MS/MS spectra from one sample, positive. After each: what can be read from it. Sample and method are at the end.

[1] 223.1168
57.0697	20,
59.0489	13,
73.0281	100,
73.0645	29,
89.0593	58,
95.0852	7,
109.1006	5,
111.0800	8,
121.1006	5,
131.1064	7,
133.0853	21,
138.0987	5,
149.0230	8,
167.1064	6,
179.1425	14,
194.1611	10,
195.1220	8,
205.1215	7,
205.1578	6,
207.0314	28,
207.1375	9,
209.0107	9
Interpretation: C9H19O6+; most likely C9H18O6 as [M+H]+. No structure assigned. Retention time: 2.2 min.
Assigned peaks: m/z 195.1220 C8H19O5+ | m/z 131.1064 C7H15O2+ | m/z 111.0800 C7H11O+ | m/z 109.1006 C8H13+ | m/z 95.0852 C7H11+ | m/z 89.0593 C4H9O2+ | m/z 73.0645 C4H9O+ | m/z 73.0281 C3H5O2+ | m/z 59.0489 C3H7O+ | m/z 57.0697 C4H9+
Structure candidates for C9H18O6 [M+H]+, most likely first: 2-[2-[2-(2-hydroxyethoxy)ethoxy]ethoxy]ethyl formate, O=COCCOCCOCCOCCO, p=0.50 | not listed, p=0.50

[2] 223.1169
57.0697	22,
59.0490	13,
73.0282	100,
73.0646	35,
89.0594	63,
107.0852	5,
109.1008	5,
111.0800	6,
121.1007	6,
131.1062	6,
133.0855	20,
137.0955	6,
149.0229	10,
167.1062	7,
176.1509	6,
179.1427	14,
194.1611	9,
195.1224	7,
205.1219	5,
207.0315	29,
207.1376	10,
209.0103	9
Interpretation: C9H19O6+; most likely C9H18O6 as [M+H]+. No structure assigned. Retention time: 2.3 min.
Assigned peaks: m/z 195.1224 C8H19O5+ | m/z 131.1062 C7H15O2+ | m/z 111.0800 C7H11O+ | m/z 109.1008 C8H13+ | m/z 107.0852 C8H11+ | m/z 89.0594 C4H9O2+ | m/z 73.0646 C4H9O+ | m/z 73.0282 C3H5O2+ | m/z 59.0490 C3H7O+ | m/z 57.0697 C4H9+
Structure candidates for C9H18O6 [M+H]+, most likely first: 2-[2-[2-(2-hydroxyethoxy)ethoxy]ethoxy]ethyl formate, O=COCCOCCOCCOCCO, p=0.50 | not listed, p=0.50

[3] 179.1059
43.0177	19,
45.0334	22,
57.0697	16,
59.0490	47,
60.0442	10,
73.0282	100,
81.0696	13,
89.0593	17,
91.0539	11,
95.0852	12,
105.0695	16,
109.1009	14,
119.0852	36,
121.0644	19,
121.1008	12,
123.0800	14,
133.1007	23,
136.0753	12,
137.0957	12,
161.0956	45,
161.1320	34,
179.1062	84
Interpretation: Ion formula C11H15O2+; adduct and structure open. Retention time: 2.4 min.
Assigned peaks: m/z 179.1062 precursor | m/z 161.0956 C11H13O+ | m/z 137.0957 C9H13O+ | m/z 123.0800 C8H11O+ | m/z 121.1008 C9H13+ | m/z 121.0644 C8H9O+ | m/z 119.0852 C9H11+ | m/z 109.1009 C8H13+ | m/z 105.0695 C8H9+ | m/z 95.0852 C7H11+ | m/z 91.0539 C7H7+ | m/z 81.0696 C6H9+ | m/z 73.0282 C3H5O2+ | m/z 59.0490 C3H7O+ | m/z 57.0697 C4H9+ | m/z 45.0334 C2H5O+ | m/z 43.0177 C2H3O+

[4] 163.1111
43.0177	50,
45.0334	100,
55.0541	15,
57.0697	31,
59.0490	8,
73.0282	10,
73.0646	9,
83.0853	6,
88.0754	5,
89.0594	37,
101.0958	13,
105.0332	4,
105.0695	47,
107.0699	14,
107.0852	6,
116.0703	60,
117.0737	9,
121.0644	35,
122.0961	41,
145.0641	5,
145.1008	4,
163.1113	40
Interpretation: Ion formula C11H15O+; adduct and structure open. Retention time: 2.3 min.
Assigned peaks: m/z 163.1113 precursor | m/z 121.0644 C8H9O+ | m/z 107.0852 C8H11+ | m/z 105.0695 C8H9+ | m/z 105.0332 C7H5O+ | m/z 83.0853 C6H11+ | m/z 73.0646 C4H9O+ | m/z 59.0490 C3H7O+ | m/z 57.0697 C4H9+ | m/z 55.0541 C4H7+ | m/z 45.0334 C2H5O+ | m/z 43.0177 C2H3O+

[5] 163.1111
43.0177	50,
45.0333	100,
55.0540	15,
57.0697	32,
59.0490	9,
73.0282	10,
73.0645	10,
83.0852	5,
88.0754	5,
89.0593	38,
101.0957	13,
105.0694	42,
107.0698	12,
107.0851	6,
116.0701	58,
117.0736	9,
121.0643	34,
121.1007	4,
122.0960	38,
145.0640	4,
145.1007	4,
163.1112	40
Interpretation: Ion formula C11H15O+; adduct and structure open. Retention time: 2.2 min.
Assigned peaks: m/z 163.1112 precursor | m/z 145.1007 C11H13+ | m/z 121.0643 C8H9O+ | m/z 107.0851 C8H11+ | m/z 105.0694 C8H9+ | m/z 83.0852 C6H11+ | m/z 73.0645 C4H9O+ | m/z 59.0490 C3H7O+ | m/z 57.0697 C4H9+ | m/z 55.0540 C4H7+ | m/z 45.0333 C2H5O+ | m/z 43.0177 C2H3O+

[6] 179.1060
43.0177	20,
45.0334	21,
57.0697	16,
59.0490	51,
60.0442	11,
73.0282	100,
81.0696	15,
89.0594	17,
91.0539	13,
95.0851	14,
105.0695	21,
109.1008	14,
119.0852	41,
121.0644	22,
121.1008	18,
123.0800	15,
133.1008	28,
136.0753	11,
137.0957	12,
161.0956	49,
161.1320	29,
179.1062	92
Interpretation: Ion formula C11H15O2+; adduct and structure open. Retention time: 2.4 min.
Assigned peaks: m/z 179.1062 precursor | m/z 161.0956 C11H13O+ | m/z 137.0957 C9H13O+ | m/z 123.0800 C8H11O+ | m/z 121.1008 C9H13+ | m/z 121.0644 C8H9O+ | m/z 119.0852 C9H11+ | m/z 109.1008 C8H13+ | m/z 105.0695 C8H9+ | m/z 95.0851 C7H11+ | m/z 91.0539 C7H7+ | m/z 81.0696 C6H9+ | m/z 73.0282 C3H5O2+ | m/z 59.0490 C3H7O+ | m/z 57.0697 C4H9+ | m/z 45.0334 C2H5O+ | m/z 43.0177 C2H3O+

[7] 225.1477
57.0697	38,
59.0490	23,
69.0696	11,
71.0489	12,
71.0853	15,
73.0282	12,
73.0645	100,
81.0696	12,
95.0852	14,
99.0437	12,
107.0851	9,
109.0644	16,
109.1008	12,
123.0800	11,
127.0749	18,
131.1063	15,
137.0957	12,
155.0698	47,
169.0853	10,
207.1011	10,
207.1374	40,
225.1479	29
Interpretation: Ion formula C13H21O3+; adduct and structure open. Retention time: 2.3 min.
Assigned peaks: m/z 225.1479 precursor | m/z 207.1374 C13H19O2+ | m/z 169.0853 C9H13O3+ | m/z 155.0698 C8H11O3+ | m/z 137.0957 C9H13O+ | m/z 131.1063 C7H15O2+ | m/z 127.0749 C7H11O2+ | m/z 123.0800 C8H11O+ | m/z 109.1008 C8H13+ | m/z 109.0644 C7H9O+ | m/z 107.0851 C8H11+ | m/z 99.0437 C5H7O2+ | m/z 95.0852 C7H11+ | m/z 81.0696 C6H9+ | m/z 73.0645 C4H9O+ | m/z 73.0282 C3H5O2+ | m/z 71.0853 C5H11+ | m/z 71.0489 C4H7O+ | m/z 69.0696 C5H9+ | m/z 59.0490 C3H7O+ | m/z 57.0697 C4H9+

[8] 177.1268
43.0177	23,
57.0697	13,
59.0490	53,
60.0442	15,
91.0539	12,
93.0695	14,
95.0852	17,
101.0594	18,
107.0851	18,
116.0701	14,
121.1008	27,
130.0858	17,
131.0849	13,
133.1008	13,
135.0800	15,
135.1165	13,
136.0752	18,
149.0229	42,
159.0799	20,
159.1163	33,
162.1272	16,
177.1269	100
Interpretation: Ion formula C12H17O+; adduct and structure open. Retention time: 2.3 min.
Assigned peaks: m/z 177.1269 precursor | m/z 159.1163 C12H15+ | m/z 135.1165 C10H15+ | m/z 135.0800 C9H11O+ | m/z 131.0849 C10H11+ | m/z 121.1008 C9H13+ | m/z 107.0851 C8H11+ | m/z 95.0852 C7H11+ | m/z 93.0695 C7H9+ | m/z 91.0539 C7H7+ | m/z 59.0490 C3H7O+ | m/z 57.0697 C4H9+ | m/z 43.0177 C2H3O+

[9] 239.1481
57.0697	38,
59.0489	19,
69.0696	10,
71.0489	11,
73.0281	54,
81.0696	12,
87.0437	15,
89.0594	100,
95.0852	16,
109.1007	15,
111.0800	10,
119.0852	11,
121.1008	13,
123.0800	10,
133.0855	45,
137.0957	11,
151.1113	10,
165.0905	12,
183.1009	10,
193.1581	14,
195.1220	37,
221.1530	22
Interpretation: Ion formula C10H23O6+; adduct and structure open. Retention time: 2.2 min.
Assigned peaks: m/z 195.1220 C8H19O5+ | m/z 137.0957 C9H13O+ | m/z 123.0800 C8H11O+ | m/z 121.1008 C9H13+ | m/z 119.0852 C9H11+ | m/z 111.0800 C7H11O+ | m/z 109.1007 C8H13+ | m/z 95.0852 C7H11+ | m/z 89.0594 C4H9O2+ | m/z 87.0437 C4H7O2+ | m/z 81.0696 C6H9+ | m/z 73.0281 C3H5O2+ | m/z 71.0489 C4H7O+ | m/z 69.0696 C5H9+ | m/z 59.0489 C3H7O+ | m/z 57.0697 C4H9+
Structure candidates for C10H22O6 [M+H]+, most likely first: pentaethylene glycol, OCCOCCOCCOCCOCCO, p=0.31 | not listed, p=0.69

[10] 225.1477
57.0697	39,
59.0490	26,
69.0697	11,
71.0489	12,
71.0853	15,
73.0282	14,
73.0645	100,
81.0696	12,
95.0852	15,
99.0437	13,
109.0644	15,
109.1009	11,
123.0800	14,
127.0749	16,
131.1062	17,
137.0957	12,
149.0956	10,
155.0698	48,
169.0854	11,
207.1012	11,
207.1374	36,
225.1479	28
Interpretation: Ion formula C13H21O3+; adduct and structure open. Retention time: 2.3 min.
Assigned peaks: m/z 225.1479 precursor | m/z 207.1374 C13H19O2+ | m/z 169.0854 C9H13O3+ | m/z 155.0698 C8H11O3+ | m/z 149.0956 C10H13O+ | m/z 137.0957 C9H13O+ | m/z 131.1062 C7H15O2+ | m/z 127.0749 C7H11O2+ | m/z 123.0800 C8H11O+ | m/z 109.1009 C8H13+ | m/z 109.0644 C7H9O+ | m/z 99.0437 C5H7O2+ | m/z 95.0852 C7H11+ | m/z 81.0696 C6H9+ | m/z 73.0645 C4H9O+ | m/z 73.0282 C3H5O2+ | m/z 71.0853 C5H11+ | m/z 71.0489 C4H7O+ | m/z 69.0697 C5H9+ | m/z 59.0490 C3H7O+ | m/z 57.0697 C4H9+

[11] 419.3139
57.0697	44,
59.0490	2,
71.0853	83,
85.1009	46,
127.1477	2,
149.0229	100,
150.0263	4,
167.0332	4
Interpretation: Precursor ion composition C26H43O4+; no structure assigned. Retention time: 2.3 min.
Assigned peaks: m/z 149.0229 C8H5O3+ | m/z 85.1009 C6H13+ | m/z 71.0853 C5H11+ | m/z 57.0697 C4H9+

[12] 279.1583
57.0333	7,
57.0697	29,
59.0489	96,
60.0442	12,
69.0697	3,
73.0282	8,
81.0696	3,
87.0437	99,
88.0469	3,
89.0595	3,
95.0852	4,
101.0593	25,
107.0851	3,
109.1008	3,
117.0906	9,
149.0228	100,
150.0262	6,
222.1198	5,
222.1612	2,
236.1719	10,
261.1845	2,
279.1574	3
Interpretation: C16H23O4+; most likely C16H22O4 as [M+H]+. No structure assigned. Retention time: 2.2 min.
Assigned peaks: m/z 279.1574 precursor | m/z 149.0228 C8H5O3+ | m/z 117.0906 C6H13O2+ | m/z 101.0593 C5H9O2+ | m/z 87.0437 C4H7O2+ | m/z 73.0282 C3H5O2+ | m/z 59.0489 C3H7O+ | m/z 57.0697 C4H9+ | m/z 57.0333 C3H5O+

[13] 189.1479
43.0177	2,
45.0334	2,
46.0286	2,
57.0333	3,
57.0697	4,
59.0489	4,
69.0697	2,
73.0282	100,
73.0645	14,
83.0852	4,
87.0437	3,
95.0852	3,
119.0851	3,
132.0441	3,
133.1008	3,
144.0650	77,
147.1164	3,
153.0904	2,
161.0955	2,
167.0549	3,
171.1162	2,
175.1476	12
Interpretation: C10H21O3+; most likely C10H20O3 as [M+H]+. No structure assigned. Retention time: 2.3 min.
Assigned peaks: m/z 73.0645 C4H9O+ | m/z 73.0282 C3H5O2+

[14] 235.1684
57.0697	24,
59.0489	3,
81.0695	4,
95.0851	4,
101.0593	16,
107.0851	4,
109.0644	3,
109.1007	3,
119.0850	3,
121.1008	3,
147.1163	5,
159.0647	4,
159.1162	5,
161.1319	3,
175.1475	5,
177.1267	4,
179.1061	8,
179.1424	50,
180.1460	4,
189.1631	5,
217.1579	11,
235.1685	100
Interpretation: Ion formula C15H23O2+; adduct and structure open. Retention time: 2.2 min.
Assigned peaks: m/z 235.1685 precursor | m/z 217.1579 C15H21O+ | m/z 189.1631 C14H21+ | m/z 179.1424 C12H19O+ | m/z 179.1061 C11H15O2+ | m/z 177.1267 C12H17O+ | m/z 175.1475 C13H19+ | m/z 161.1319 C12H17+ | m/z 159.1162 C12H15+ | m/z 147.1163 C11H15+ | m/z 121.1008 C9H13+ | m/z 119.0850 C9H11+ | m/z 109.1007 C8H13+ | m/z 109.0644 C7H9O+ | m/z 107.0851 C8H11+ | m/z 101.0593 C5H9O2+ | m/z 95.0851 C7H11+ | m/z 81.0695 C6H9+ | m/z 59.0489 C3H7O+ | m/z 57.0697 C4H9+

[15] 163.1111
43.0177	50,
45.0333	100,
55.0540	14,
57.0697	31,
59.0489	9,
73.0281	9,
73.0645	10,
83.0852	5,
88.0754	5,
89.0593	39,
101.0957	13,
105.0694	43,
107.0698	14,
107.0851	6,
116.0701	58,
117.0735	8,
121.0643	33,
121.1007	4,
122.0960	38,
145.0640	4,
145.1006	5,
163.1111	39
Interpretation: Ion formula C11H15O+; adduct and structure open. Retention time: 2.2 min.
Assigned peaks: m/z 163.1111 precursor | m/z 145.1006 C11H13+ | m/z 121.1007 C9H13+ | m/z 121.0643 C8H9O+ | m/z 107.0851 C8H11+ | m/z 105.0694 C8H9+ | m/z 83.0852 C6H11+ | m/z 73.0645 C4H9O+ | m/z 59.0489 C3H7O+ | m/z 57.0697 C4H9+ | m/z 55.0540 C4H7+ | m/z 45.0333 C2H5O+ | m/z 43.0177 C2H3O+

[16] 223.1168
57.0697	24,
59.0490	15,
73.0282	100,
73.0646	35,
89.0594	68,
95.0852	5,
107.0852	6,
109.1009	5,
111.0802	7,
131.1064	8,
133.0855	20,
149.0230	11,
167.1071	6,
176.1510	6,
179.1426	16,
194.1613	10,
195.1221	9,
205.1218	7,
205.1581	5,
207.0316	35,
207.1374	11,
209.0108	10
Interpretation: C9H19O6+; most likely C9H18O6 as [M+H]+. No structure assigned. Retention time: 2.3 min.
Assigned peaks: m/z 195.1221 C8H19O5+ | m/z 131.1064 C7H15O2+ | m/z 111.0802 C7H11O+ | m/z 109.1009 C8H13+ | m/z 107.0852 C8H11+ | m/z 95.0852 C7H11+ | m/z 89.0594 C4H9O2+ | m/z 73.0646 C4H9O+ | m/z 73.0282 C3H5O2+ | m/z 59.0490 C3H7O+ | m/z 57.0697 C4H9+
Structure candidates for C9H18O6 [M+H]+, most likely first: 2-[2-[2-(2-hydroxyethoxy)ethoxy]ethoxy]ethyl formate, O=COCCOCCOCCOCCO, p=0.50 | not listed, p=0.50

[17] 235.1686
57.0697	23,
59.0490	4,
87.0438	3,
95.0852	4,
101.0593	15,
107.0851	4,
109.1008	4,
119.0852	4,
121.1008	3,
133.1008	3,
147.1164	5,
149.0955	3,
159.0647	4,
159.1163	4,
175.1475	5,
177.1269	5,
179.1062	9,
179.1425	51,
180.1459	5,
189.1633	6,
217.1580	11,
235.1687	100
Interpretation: Ion formula C15H23O2+; adduct and structure open. Retention time: 2.3 min.
Assigned peaks: m/z 235.1687 precursor | m/z 217.1580 C15H21O+ | m/z 189.1633 C14H21+ | m/z 179.1425 C12H19O+ | m/z 179.1062 C11H15O2+ | m/z 177.1269 C12H17O+ | m/z 175.1475 C13H19+ | m/z 159.1163 C12H15+ | m/z 149.0955 C10H13O+ | m/z 147.1164 C11H15+ | m/z 121.1008 C9H13+ | m/z 119.0852 C9H11+ | m/z 109.1008 C8H13+ | m/z 107.0851 C8H11+ | m/z 101.0593 C5H9O2+ | m/z 95.0852 C7H11+ | m/z 87.0438 C4H7O2+ | m/z 59.0490 C3H7O+ | m/z 57.0697 C4H9+

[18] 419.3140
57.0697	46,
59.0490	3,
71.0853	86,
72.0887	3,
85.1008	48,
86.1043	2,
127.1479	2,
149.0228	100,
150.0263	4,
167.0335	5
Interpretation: Ion C26H43O4+; neutral C26H42O4, RDBE 6; structure open. Retention time: 2.3 min.
Assigned peaks: m/z 167.0335 C8H7O4+ | m/z 149.0228 C8H5O3+ | m/z 85.1008 C6H13+ | m/z 71.0853 C5H11+ | m/z 57.0697 C4H9+

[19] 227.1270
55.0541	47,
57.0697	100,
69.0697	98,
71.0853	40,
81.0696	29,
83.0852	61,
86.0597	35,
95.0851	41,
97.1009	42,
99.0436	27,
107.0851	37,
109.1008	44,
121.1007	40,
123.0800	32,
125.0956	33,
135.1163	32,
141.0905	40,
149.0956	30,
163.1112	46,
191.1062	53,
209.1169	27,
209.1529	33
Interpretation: C12H19O4+; most likely C12H18O4 as [M+H]+. No structure assigned. Retention time: 2.3 min.
Assigned peaks: m/z 209.1169 C12H17O3+ | m/z 191.1062 C12H15O2+ | m/z 163.1112 C11H15O+ | m/z 149.0956 C10H13O+ | m/z 141.0905 C8H13O2+ | m/z 135.1163 C10H15+ | m/z 125.0956 C8H13O+ | m/z 123.0800 C8H11O+ | m/z 121.1007 C9H13+ | m/z 109.1008 C8H13+ | m/z 107.0851 C8H11+ | m/z 99.0436 C5H7O2+ | m/z 97.1009 C7H13+ | m/z 95.0851 C7H11+ | m/z 83.0852 C6H11+ | m/z 81.0696 C6H9+ | m/z 71.0853 C5H11+ | m/z 69.0697 C5H9+ | m/z 57.0697 C4H9+ | m/z 55.0541 C4H7+

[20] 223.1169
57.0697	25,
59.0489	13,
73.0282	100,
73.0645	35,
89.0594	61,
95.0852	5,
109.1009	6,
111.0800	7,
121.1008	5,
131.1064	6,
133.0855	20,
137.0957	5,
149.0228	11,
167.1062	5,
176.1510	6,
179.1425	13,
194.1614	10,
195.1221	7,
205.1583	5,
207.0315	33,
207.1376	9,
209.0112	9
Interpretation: C9H19O6+; most likely C9H18O6 as [M+H]+. No structure assigned. Retention time: 2.3 min.
Assigned peaks: m/z 195.1221 C8H19O5+ | m/z 131.1064 C7H15O2+ | m/z 111.0800 C7H11O+ | m/z 109.1009 C8H13+ | m/z 95.0852 C7H11+ | m/z 89.0594 C4H9O2+ | m/z 73.0645 C4H9O+ | m/z 73.0282 C3H5O2+ | m/z 59.0489 C3H7O+ | m/z 57.0697 C4H9+
Structure candidates for C9H18O6 [M+H]+, most likely first: 2-[2-[2-(2-hydroxyethoxy)ethoxy]ethoxy]ethyl formate, O=COCCOCCOCCOCCO, p=0.50 | not listed, p=0.50

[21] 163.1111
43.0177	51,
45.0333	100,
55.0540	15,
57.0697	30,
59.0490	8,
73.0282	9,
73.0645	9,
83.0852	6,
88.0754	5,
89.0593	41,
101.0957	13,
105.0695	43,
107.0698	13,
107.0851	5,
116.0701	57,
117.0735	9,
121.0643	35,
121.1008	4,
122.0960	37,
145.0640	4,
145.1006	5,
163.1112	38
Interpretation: Ion formula C11H15O+; adduct and structure open. Retention time: 2.2 min.
Assigned peaks: m/z 163.1112 precursor | m/z 145.1006 C11H13+ | m/z 121.1008 C9H13+ | m/z 121.0643 C8H9O+ | m/z 107.0851 C8H11+ | m/z 105.0695 C8H9+ | m/z 83.0852 C6H11+ | m/z 73.0645 C4H9O+ | m/z 59.0490 C3H7O+ | m/z 57.0697 C4H9+ | m/z 55.0540 C4H7+ | m/z 45.0333 C2H5O+ | m/z 43.0177 C2H3O+

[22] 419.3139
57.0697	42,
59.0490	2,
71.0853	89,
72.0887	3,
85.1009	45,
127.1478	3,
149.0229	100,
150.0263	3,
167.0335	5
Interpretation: Precursor ion composition C26H43O4+; no structure assigned. Retention time: 2.3 min.
Assigned peaks: m/z 167.0335 C8H7O4+ | m/z 149.0229 C8H5O3+ | m/z 85.1009 C6H13+ | m/z 71.0853 C5H11+ | m/z 57.0697 C4H9+

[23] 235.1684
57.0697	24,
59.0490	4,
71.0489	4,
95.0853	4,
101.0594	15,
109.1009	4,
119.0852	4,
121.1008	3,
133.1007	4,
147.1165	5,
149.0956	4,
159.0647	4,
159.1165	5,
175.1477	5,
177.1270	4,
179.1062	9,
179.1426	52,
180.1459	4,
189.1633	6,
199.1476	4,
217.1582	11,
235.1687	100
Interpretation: Ion formula C15H23O2+; adduct and structure open. Retention time: 2.2 min.
Assigned peaks: m/z 235.1687 precursor | m/z 217.1582 C15H21O+ | m/z 199.1476 C15H19+ | m/z 189.1633 C14H21+ | m/z 179.1426 C12H19O+ | m/z 179.1062 C11H15O2+ | m/z 177.1270 C12H17O+ | m/z 175.1477 C13H19+ | m/z 159.1165 C12H15+ | m/z 149.0956 C10H13O+ | m/z 147.1165 C11H15+ | m/z 121.1008 C9H13+ | m/z 119.0852 C9H11+ | m/z 109.1009 C8H13+ | m/z 101.0594 C5H9O2+ | m/z 95.0853 C7H11+ | m/z 71.0489 C4H7O+ | m/z 59.0490 C3H7O+ | m/z 57.0697 C4H9+

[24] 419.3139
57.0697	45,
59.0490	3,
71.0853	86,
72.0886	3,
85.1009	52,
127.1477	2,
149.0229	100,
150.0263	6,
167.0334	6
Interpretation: Formula C26H42O4 ([M+H]+), rings plus double bonds: 6. No structure assigned. Retention time: 2.3 min.
Assigned peaks: m/z 167.0334 C8H7O4+ | m/z 149.0229 C8H5O3+ | m/z 85.1009 C6H13+ | m/z 71.0853 C5H11+ | m/z 57.0697 C4H9+

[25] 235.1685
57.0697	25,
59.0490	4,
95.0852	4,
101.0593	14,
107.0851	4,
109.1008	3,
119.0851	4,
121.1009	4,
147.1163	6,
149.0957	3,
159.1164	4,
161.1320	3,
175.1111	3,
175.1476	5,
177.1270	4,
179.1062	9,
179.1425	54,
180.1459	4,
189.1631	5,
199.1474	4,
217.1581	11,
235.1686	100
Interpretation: Ion formula C15H23O2+; adduct and structure open. Retention time: 2.3 min.
Assigned peaks: m/z 235.1686 precursor | m/z 217.1581 C15H21O+ | m/z 199.1474 C15H19+ | m/z 189.1631 C14H21+ | m/z 179.1425 C12H19O+ | m/z 179.1062 C11H15O2+ | m/z 177.1270 C12H17O+ | m/z 175.1476 C13H19+ | m/z 175.1111 C12H15O+ | m/z 161.1320 C12H17+ | m/z 159.1164 C12H15+ | m/z 149.0957 C10H13O+ | m/z 147.1163 C11H15+ | m/z 121.1009 C9H13+ | m/z 119.0851 C9H11+ | m/z 109.1008 C8H13+ | m/z 107.0851 C8H11+ | m/z 101.0593 C5H9O2+ | m/z 95.0852 C7H11+ | m/z 59.0490 C3H7O+ | m/z 57.0697 C4H9+

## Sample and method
Source: Archangium primigenium
Acquired on: Orbitrap Fusion
Method: Orbitrap Fusion
Data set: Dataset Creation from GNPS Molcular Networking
Keywords: Archangium
Accession: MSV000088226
